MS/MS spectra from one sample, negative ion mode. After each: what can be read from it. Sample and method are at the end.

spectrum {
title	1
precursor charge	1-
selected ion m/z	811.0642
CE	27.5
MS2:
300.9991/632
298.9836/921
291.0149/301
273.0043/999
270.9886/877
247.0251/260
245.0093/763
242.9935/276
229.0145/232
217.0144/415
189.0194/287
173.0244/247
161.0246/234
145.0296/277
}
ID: Ion C35H23O23-, likely [M-H]- of C35H24O23; structure open. Estimated probability 0.96.
Annotated peaks: m/z 145.0296 C9H5O2-; m/z 161.0246 C9H5O3-; m/z 247.0251 C12H7O6-; m/z 291.0149 C13H7O8-

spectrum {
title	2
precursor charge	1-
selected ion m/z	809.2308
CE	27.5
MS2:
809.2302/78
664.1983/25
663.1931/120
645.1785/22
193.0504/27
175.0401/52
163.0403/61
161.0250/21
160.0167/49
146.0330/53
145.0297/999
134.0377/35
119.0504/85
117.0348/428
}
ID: Ion C40H41O18-, likely [M-H]- of C40H42O18; structure open. Estimated probability 1.00.
Possible structures for C40H42O18 [M-H]- (probability): Lapathoside C, COc1cc(C=CC(=O)OCC2OC(OC3(CO)OC(COC(=O)C=Cc4ccc(O)cc4)C(O)C3OC(=O)C=Cc3ccc(O)cc3)C(O)C(O)C2O)ccc1O, p=0.05; COc1cc(C=CC(=O)OCC2OC(COC(=O)C=Cc3ccc(O)cc3)(OC3OC(CO)C(O)C(O)C3O)C(OC(=O)C=Cc3ccc(O)cc3)C2O)ccc1O, p=0.04; COc1cc(C=CC(=O)OC2C(O)C(COC(=O)C=Cc3ccc(O)cc3)OC2(COC(=O)C=Cc2ccc(O)cc2)OC2OC(CO)C(O)C(O)C2O)ccc1O, p=0.03; COc1cc(C=CC(=O)OCC2OC(CO)(OC3OC(COC(=O)C=Cc4ccc(O)cc4)C(O)C(O)C3O)C(OC(=O)C=Cc3ccc(O)cc3)C2O)ccc1O (in silico), p=0.03; none of these, p=0.85
Annotated peaks: m/z 117.0348 C8H5O-; m/z 119.0504 C8H7O-; m/z 145.0297 C9H5O2-; m/z 163.0403 C9H7O3-; m/z 175.0401 C10H7O3-; m/z 663.1931 C31H35O16-; m/z 809.2302 C40H41O18- precursor

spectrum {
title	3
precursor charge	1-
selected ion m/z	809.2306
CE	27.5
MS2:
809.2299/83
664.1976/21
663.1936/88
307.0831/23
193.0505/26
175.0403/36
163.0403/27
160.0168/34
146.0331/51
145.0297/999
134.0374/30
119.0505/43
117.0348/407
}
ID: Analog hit: Myricadenin A | O=C(C=Cc1ccc(O)cc1)OCC1OC(OC2(CO)OC(CO)C(OC(=O)C=Cc3ccc(O)cc3)C2O)C(OC(=O)C=Cc2ccc(O)cc2)C(O)C1O | [M-H]- | delta +30.0106 | +CH2O. 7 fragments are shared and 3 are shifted. That gives C40H42O18 ([M-H]-). The link is tentative.
Annotated peaks: m/z 117.0348 C8H5O-; m/z 119.0505 C8H7O-; m/z 145.0297 C9H5O2-; m/z 163.0403 C9H7O3-; m/z 175.0403 C10H7O3-; m/z 193.0505 C10H9O4-; m/z 307.0831 C15H15O7-; m/z 663.1936 C31H35O16-; m/z 809.2299 C40H41O18- precursor

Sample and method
Source given for the study: Persicaria chinensis
MS platform: Q Exactive
Data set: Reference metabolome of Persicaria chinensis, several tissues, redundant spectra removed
